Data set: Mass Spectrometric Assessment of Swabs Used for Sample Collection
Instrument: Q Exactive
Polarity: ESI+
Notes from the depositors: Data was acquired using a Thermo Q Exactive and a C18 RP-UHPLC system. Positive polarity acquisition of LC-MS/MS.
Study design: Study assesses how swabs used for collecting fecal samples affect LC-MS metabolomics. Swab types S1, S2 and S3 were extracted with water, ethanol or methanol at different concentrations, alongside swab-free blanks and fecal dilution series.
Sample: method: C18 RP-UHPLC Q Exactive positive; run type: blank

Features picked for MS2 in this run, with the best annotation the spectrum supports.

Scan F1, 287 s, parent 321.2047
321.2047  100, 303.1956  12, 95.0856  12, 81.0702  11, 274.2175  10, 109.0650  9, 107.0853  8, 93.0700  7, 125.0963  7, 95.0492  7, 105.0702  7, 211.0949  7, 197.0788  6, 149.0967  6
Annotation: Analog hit: FA 18:3;O2 | [M+H-H2O]+ | delta +27.9949 | +CO. (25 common, 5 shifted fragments) Ion formula C19H29O4+. The formula is firmer than the structure.
Peak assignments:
  81.0702 C6H9+
  93.0700 C7H9+
  95.0492 C6H7O+
  95.0856 C7H11+
  105.0702 C8H9+
  107.0853 C8H11+
  109.0650 C7H9O+
  149.0967 C10H13O+
  303.1956 C19H27O3+
  321.2047 C19H29O4+ (precursor)

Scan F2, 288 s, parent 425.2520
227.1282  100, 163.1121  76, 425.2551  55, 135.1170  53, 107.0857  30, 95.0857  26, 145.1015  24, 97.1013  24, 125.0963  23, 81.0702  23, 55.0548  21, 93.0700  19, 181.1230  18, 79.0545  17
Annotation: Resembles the [M+H-H2O]+ spectrum of 2-[5-[2-[2-[5-(2-oxopropyl)oxolan-2-yl]propanoyloxy]butyl]oxolan-2-yl]propanoic acid (CCC(CC1CCC(C(C)C(=O)O)O1)OC(=O)C(C)C1CCC(CC(C)=O)O1, m/z 381.2272); the precursor differs by +C2H4O. 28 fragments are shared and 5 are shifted. That gives C23H37O7+. Treat the relationship as a lead only.
Peak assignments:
  55.0548 C4H7+
  79.0545 C6H7+
  81.0702 C6H9+
  93.0700 C7H9+
  95.0857 C7H11+
  97.1013 C7H13+
  107.0857 C8H11+
  135.1170 C10H15+
  145.1015 C11H13+
  163.1121 C11H15O+
  181.1230 C11H17O2+
  227.1282 C12H19O4+
  425.2551 C23H37O7+ (precursor)

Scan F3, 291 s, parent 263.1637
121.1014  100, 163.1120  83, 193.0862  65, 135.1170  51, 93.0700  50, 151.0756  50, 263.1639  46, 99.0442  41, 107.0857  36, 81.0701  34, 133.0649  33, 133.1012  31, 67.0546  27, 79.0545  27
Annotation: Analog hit: FA 18:3;O2 | [M+H-H2O]+ | delta -30.0470 | -C2H6. (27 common, 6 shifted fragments) Ion formula C16H23O3+. The formula is firmer than the structure.
Peak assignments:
  67.0546 C5H7+
  79.0545 C6H7+
  81.0701 C6H9+
  93.0700 C7H9+
  107.0857 C8H11+
  133.0649 C9H9O+
  135.1170 C10H15+
  163.1120 C11H15O+
  193.0862 C11H13O3+
  263.1639 C16H23O3+ (precursor)

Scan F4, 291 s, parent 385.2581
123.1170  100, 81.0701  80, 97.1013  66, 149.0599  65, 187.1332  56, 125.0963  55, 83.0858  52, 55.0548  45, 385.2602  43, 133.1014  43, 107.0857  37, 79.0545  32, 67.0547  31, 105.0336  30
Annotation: Tentative composition C21H37O6+.
Peak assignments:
  55.0548 C4H7+
  67.0547 C5H7+
  79.0545 C6H7+
  81.0701 C6H9+
  83.0858 C6H11+
  97.1013 C7H13+
  105.0336 C7H5O+
  107.0857 C8H11+
  123.1170 C9H15+
  149.0599 C9H9O2+
  187.1332 C10H19O3+
  385.2602 C21H37O6+ (precursor)

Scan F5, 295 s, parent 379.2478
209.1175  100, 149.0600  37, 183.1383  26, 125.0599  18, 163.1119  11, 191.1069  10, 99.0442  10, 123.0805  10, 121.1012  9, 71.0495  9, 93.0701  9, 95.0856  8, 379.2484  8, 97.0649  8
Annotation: Tentative composition C22H35O5+.
Peak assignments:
  71.0495 C4H7O+
  93.0701 C7H9+
  95.0856 C7H11+
  97.0649 C6H9O+
  99.0442 C5H7O2+
  123.0805 C8H11O+
  125.0599 C7H9O2+
  149.0600 C9H9O2+
  163.1119 C11H15O+
  183.1383 C11H19O2+
  191.1069 C12H15O2+
  209.1175 C12H17O3+
  379.2484 C22H35O5+ (precursor)

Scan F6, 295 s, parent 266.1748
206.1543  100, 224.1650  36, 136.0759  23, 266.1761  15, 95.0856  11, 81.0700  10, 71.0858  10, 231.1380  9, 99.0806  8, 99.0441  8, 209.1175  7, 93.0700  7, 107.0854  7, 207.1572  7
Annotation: The ion is C15H24NO3+.
Peak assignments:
  71.0858 C5H11+
  81.0700 C6H9+
  93.0700 C7H9+
  95.0856 C7H11+
  99.0441 C5H7O2+
  99.0806 C6H11O+
  107.0854 C8H11+
  136.0759 C8H10NO+
  206.1543 C13H20NO+
  209.1175 C12H17O3+
  224.1650 C13H22NO2+
  231.1380 C15H19O2+
  266.1761 C15H24NO3+ (precursor)

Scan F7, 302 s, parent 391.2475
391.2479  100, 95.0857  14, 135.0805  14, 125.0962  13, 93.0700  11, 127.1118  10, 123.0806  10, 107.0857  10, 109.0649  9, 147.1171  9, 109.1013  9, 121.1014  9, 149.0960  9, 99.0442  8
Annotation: The ion is C23H35O5+.
Peak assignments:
  93.0700 C7H9+
  95.0857 C7H11+
  99.0442 C5H7O2+
  107.0857 C8H11+
  109.0649 C7H9O+
  109.1013 C8H13+
  123.0806 C8H11O+
  127.1118 C8H15O+
  135.0805 C9H11O+
  147.1171 C11H15+
  149.0960 C10H13O+
  391.2479 C23H35O5+ (precursor)

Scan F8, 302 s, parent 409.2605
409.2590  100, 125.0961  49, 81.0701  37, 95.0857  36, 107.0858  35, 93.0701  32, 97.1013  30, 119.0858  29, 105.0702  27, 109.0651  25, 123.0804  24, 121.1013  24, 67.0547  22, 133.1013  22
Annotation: Tentative composition C23H37O6+. Another ion of the same compound would help confirm this.
Peak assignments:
  67.0547 C5H7+
  81.0701 C6H9+
  93.0701 C7H9+
  95.0857 C7H11+
  97.1013 C7H13+
  105.0702 C8H9+
  107.0858 C8H11+
  109.0651 C7H9O+
  119.0858 C9H11+
  123.0804 C8H11O+
  409.2590 C23H37O6+ (precursor)

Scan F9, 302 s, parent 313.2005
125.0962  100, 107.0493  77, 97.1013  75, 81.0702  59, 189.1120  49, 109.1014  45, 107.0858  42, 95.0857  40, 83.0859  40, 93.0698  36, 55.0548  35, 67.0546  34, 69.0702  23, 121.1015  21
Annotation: Level 3: related to the [M+H]+ ion of Sterebin A, CC(=O)C=CC1C(C)(O)C(O)C(O)C2C(C)(C)CCCC21C, with +O -CH2 (+1.9793 Da). 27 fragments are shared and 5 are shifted. Likely C17H28O5, observed as [M+H]+. Treat the relationship as a lead only.
Peak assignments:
  55.0548 C4H7+
  67.0546 C5H7+
  69.0702 C5H9+
  81.0702 C6H9+
  83.0859 C6H11+
  93.0698 C7H9+
  95.0857 C7H11+
  97.1013 C7H13+
  107.0493 C7H7O+
  107.0858 C8H11+
  109.1014 C8H13+

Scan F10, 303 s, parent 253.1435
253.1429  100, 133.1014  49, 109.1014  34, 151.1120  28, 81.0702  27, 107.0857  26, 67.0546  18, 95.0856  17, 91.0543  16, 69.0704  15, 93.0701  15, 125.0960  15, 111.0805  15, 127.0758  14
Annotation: The ion is C14H21O4+.
Peak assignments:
  67.0546 C5H7+
  69.0704 C5H9+
  81.0702 C6H9+
  91.0543 C7H7+
  93.0701 C7H9+
  95.0856 C7H11+
  107.0857 C8H11+
  109.1014 C8H13+
  111.0805 C7H11O+
  127.0758 C7H11O2+
  151.1120 C10H15O+
  253.1429 C14H21O4+ (precursor)

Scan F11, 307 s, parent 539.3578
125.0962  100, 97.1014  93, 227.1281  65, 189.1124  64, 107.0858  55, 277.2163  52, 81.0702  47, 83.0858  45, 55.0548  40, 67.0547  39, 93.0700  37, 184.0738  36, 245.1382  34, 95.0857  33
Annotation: Precursor ion composition C30H51O8+; no structure assigned.
Peak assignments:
  55.0548 C4H7+
  67.0547 C5H7+
  81.0702 C6H9+
  83.0858 C6H11+
  93.0700 C7H9+
  95.0857 C7H11+
  97.1014 C7H13+
  107.0858 C8H11+
  184.0738 C9H12O4+•
  189.1124 C9H17O4+
  227.1281 C12H19O4+
  245.1382 C12H21O5+
  277.2163 C18H29O2+

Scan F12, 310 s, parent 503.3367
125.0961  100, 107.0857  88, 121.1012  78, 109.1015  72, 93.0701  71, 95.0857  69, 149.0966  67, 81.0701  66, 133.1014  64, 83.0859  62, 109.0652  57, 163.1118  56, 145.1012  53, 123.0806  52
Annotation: The ion is C30H47O6+.
Peak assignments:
  81.0701 C6H9+
  83.0859 C6H11+
  93.0701 C7H9+
  95.0857 C7H11+
  107.0857 C8H11+
  109.0652 C7H9O+
  109.1015 C8H13+
  123.0806 C8H11O+
  145.1012 C11H13+
  149.0966 C10H13O+
  163.1118 C11H15O+

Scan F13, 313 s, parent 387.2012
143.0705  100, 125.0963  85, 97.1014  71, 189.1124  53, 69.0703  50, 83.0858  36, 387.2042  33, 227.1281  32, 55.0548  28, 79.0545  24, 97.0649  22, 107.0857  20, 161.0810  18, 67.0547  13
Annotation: The ion is C19H31O8+.
Peak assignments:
  55.0548 C4H7+
  67.0547 C5H7+
  69.0703 C5H9+
  79.0545 C6H7+
  83.0858 C6H11+
  97.0649 C6H9O+
  97.1014 C7H13+
  107.0857 C8H11+
  143.0705 C7H11O3+
  161.0810 C7H13O4+
  189.1124 C9H17O4+
  227.1281 C12H19O4+
  387.2042 C19H31O8+ (precursor)

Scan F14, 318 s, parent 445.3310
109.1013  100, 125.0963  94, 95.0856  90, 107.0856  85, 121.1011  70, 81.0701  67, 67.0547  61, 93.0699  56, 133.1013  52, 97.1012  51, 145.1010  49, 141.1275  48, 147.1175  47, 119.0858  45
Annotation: The ion is C28H45O4+.
Peak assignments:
  67.0547 C5H7+
  81.0701 C6H9+
  93.0699 C7H9+
  95.0856 C7H11+
  97.1012 C7H13+
  107.0856 C8H11+
  109.1013 C8H13+
  119.0858 C9H11+
  141.1275 C9H17O+
  145.1010 C11H13+
  147.1175 C11H15+

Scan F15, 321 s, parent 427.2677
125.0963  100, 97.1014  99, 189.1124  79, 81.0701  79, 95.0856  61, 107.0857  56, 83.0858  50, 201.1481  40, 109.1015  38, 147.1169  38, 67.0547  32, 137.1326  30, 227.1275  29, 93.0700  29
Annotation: Likely formula C23H38O7 ([M+H]+, ion C23H39O7+).
Peak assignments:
  67.0547 C5H7+
  81.0701 C6H9+
  83.0858 C6H11+
  93.0700 C7H9+
  95.0856 C7H11+
  97.1014 C7H13+
  107.0857 C8H11+
  109.1015 C8H13+
  137.1326 C10H17+
  147.1169 C11H15+
  189.1124 C9H17O4+
  201.1481 C11H21O3+
  227.1275 C12H19O4+

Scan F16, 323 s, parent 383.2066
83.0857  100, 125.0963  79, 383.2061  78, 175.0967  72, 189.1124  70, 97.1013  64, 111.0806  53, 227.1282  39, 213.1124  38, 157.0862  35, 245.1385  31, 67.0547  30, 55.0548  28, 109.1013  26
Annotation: Formula only (level 4): ion C20H31O7+; adduct uncertain.
Peak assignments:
  55.0548 C4H7+
  67.0547 C5H7+
  83.0857 C6H11+
  97.1013 C7H13+
  109.1013 C8H13+
  111.0806 C7H11O+
  157.0862 C8H13O3+
  175.0967 C8H15O4+
  189.1124 C9H17O4+
  213.1124 C11H17O4+
  227.1282 C12H19O4+
  245.1385 C12H21O5+
  383.2061 C20H31O7+ (precursor)

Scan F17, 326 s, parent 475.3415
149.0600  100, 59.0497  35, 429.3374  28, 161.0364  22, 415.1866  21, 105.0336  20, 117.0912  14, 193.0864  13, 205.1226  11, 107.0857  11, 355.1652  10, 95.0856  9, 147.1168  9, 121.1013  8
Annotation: Tentative composition C29H47O5+.
Peak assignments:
  59.0497 C3H7O+
  95.0856 C7H11+
  105.0336 C7H5O+
  107.0857 C8H11+
  117.0912 C6H13O2+
  147.1168 C11H15+
  149.0600 C9H9O2+
  193.0864 C11H13O3+
  205.1226 C13H17O2+
  429.3374 C28H45O3+

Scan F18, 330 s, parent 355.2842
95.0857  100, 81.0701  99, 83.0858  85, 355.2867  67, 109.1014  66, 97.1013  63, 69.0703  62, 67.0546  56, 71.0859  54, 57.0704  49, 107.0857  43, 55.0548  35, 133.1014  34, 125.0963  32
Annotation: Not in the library, but it fragments like FA 18:2;O offset by +58.0419 = +C3H6O. 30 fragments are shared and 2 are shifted. So [M+H]+ of C21H38O4. The scaffold is a hypothesis.
Peak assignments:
  55.0548 C4H7+
  57.0704 C4H9+
  67.0546 C5H7+
  69.0703 C5H9+
  71.0859 C5H11+
  81.0701 C6H9+
  83.0858 C6H11+
  95.0857 C7H11+
  97.1013 C7H13+
  107.0857 C8H11+
  109.1014 C8H13+
  355.2867 C21H39O4+ (precursor)

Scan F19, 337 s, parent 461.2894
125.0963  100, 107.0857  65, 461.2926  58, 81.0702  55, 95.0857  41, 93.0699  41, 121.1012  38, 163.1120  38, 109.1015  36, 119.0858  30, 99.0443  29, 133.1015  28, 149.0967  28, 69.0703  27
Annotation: The ion is C27H41O6+.
Peak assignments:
  69.0703 C5H9+
  81.0702 C6H9+
  93.0699 C7H9+
  95.0857 C7H11+
  99.0443 C5H7O2+
  107.0857 C8H11+
  109.1015 C8H13+
  119.0858 C9H11+
  149.0967 C10H13O+
  163.1120 C11H15O+
  461.2926 C27H41O6+ (precursor)

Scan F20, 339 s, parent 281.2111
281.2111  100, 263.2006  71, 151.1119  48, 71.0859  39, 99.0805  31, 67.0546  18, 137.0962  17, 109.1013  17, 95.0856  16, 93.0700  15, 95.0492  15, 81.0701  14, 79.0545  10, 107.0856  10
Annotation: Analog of FA 18:2;O; mass difference -16.0313, -CH4. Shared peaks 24, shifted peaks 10. Formula C17H28O3, [M+H]+. The formula is firmer than the structure.
Peak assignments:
  67.0546 C5H7+
  71.0859 C5H11+
  79.0545 C6H7+
  81.0701 C6H9+
  93.0700 C7H9+
  95.0492 C6H7O+
  95.0856 C7H11+
  99.0805 C6H11O+
  107.0856 C8H11+
  109.1013 C8H13+
  137.0962 C9H13O+
  151.1119 C10H15O+
  263.2006 C17H27O2+
  281.2111 C17H29O3+ (precursor)

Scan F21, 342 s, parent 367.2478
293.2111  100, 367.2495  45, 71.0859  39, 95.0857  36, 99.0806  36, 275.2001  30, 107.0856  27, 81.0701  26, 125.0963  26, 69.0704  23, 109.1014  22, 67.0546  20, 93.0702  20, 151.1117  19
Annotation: The ion is C21H35O5+.
Peak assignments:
  67.0546 C5H7+
  69.0704 C5H9+
  71.0859 C5H11+
  81.0701 C6H9+
  93.0702 C7H9+
  95.0857 C7H11+
  99.0806 C6H11O+
  107.0856 C8H11+
  109.1014 C8H13+
  151.1117 C10H15O+
  275.2001 C18H27O2+
  293.2111 C18H29O3+
  367.2495 C21H35O5+ (precursor)

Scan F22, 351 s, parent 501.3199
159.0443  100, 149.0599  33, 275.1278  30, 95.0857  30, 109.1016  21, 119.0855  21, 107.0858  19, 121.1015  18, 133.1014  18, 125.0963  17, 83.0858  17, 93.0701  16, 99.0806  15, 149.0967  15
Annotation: The ion is C30H45O6+.
Peak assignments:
  83.0858 C6H11+
  93.0701 C7H9+
  95.0857 C7H11+
  99.0806 C6H11O+
  107.0858 C8H11+
  109.1016 C8H13+
  119.0855 C9H11+
  149.0599 C9H9O2+
  149.0967 C10H13O+
  159.0443 C10H7O2+
  275.1278 C16H19O4+

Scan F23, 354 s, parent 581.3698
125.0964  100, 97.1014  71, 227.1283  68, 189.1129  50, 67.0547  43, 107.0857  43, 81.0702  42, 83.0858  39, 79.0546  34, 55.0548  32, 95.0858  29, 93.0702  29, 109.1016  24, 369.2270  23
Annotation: The ion is C32H53O9+.
Peak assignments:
  55.0548 C4H7+
  67.0547 C5H7+
  79.0546 C6H7+
  81.0702 C6H9+
  83.0858 C6H11+
  93.0702 C7H9+
  95.0858 C7H11+
  97.1014 C7H13+
  107.0857 C8H11+
  109.1016 C8H13+
  189.1129 C9H17O4+
  227.1283 C12H19O4+
  369.2270 C20H33O6+

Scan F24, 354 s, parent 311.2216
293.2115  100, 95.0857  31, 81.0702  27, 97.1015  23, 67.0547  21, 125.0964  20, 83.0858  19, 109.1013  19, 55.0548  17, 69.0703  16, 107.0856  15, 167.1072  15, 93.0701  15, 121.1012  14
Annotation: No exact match. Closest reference: FA 18:1;O2 ([M+H-H2O]+ 297.2424), shifted by +13.9793 (+O -H2). (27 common, 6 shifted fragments) That gives C18H31O4+. The scaffold is a hypothesis.
Peak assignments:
  55.0548 C4H7+
  67.0547 C5H7+
  69.0703 C5H9+
  81.0702 C6H9+
  83.0858 C6H11+
  93.0701 C7H9+
  95.0857 C7H11+
  97.1015 C7H13+
  107.0856 C8H11+
  109.1013 C8H13+
  167.1072 C10H15O2+
  293.2115 C18H29O3+

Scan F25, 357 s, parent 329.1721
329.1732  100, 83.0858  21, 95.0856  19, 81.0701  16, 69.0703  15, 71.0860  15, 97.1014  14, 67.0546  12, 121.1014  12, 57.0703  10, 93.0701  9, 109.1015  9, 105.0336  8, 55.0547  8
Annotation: The ion is C18H26NaO4+. Another ion of the same compound would help confirm this.
Peak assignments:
  55.0547 C4H7+
  57.0703 C4H9+
  67.0546 C5H7+
  69.0703 C5H9+
  71.0860 C5H11+
  81.0701 C6H9+
  83.0858 C6H11+
  93.0701 C7H9+
  95.0856 C7H11+
  97.1014 C7H13+
  105.0336 C7H5O+
  109.1015 C8H13+
  329.1732 C18H26NaO4+ (precursor)

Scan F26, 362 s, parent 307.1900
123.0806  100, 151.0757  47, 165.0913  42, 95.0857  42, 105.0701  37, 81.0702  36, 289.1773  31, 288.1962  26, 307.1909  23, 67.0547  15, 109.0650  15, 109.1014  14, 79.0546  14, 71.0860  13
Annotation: The ion is C18H27O4+.
Peak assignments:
  67.0547 C5H7+
  71.0860 C5H11+
  79.0546 C6H7+
  81.0702 C6H9+
  95.0857 C7H11+
  105.0701 C8H9+
  109.0650 C7H9O+
  109.1014 C8H13+
  123.0806 C8H11O+
  151.0757 C9H11O2+
  165.0913 C10H13O2+
  307.1909 C18H27O4+ (precursor)

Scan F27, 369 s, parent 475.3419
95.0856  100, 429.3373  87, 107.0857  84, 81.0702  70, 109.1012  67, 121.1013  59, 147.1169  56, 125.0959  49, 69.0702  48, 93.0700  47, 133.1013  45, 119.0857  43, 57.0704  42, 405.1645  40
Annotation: The ion is C29H47O5+.
Peak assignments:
  57.0704 C4H9+
  69.0702 C5H9+
  81.0702 C6H9+
  93.0700 C7H9+
  95.0856 C7H11+
  107.0857 C8H11+
  109.1012 C8H13+
  119.0857 C9H11+
  147.1169 C11H15+
  429.3373 C28H45O3+

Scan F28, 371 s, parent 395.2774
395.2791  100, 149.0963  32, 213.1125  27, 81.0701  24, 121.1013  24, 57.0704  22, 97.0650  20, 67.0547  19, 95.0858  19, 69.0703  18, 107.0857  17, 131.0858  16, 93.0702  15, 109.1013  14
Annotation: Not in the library, but it fragments like FA 20:3;O2 offset by +56.0262 = +C3H4O. (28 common, 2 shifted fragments) Ion C23H39O5+, neutral C23H38O5. The link is tentative.
Peak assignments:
  57.0704 C4H9+
  67.0547 C5H7+
  69.0703 C5H9+
  81.0701 C6H9+
  93.0702 C7H9+
  95.0858 C7H11+
  97.0650 C6H9O+
  107.0857 C8H11+
  109.1013 C8H13+
  131.0858 C10H11+
  149.0963 C10H13O+
  395.2791 C23H39O5+ (precursor)

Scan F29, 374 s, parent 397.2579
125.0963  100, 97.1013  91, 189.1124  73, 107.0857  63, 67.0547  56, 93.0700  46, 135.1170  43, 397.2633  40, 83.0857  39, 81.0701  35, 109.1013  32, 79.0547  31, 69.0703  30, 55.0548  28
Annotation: Tentative composition C22H37O6+.
Peak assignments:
  55.0548 C4H7+
  67.0547 C5H7+
  69.0703 C5H9+
  79.0547 C6H7+
  81.0701 C6H9+
  83.0857 C6H11+
  93.0700 C7H9+
  97.1013 C7H13+
  107.0857 C8H11+
  109.1013 C8H13+
  135.1170 C10H15+
  189.1124 C9H17O4+
  397.2633 C22H37O6+ (precursor)

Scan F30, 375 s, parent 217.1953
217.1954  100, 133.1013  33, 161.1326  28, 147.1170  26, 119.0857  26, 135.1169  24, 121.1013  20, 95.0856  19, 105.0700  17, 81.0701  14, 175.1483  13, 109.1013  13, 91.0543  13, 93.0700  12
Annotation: The ion is C16H25+.
Peak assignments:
  81.0701 C6H9+
  91.0543 C7H7+
  93.0700 C7H9+
  95.0856 C7H11+
  105.0700 C8H9+
  109.1013 C8H13+
  119.0857 C9H11+
  135.1169 C10H15+
  147.1170 C11H15+
  161.1326 C12H17+
  175.1483 C13H19+
  217.1954 C16H25+ (precursor)
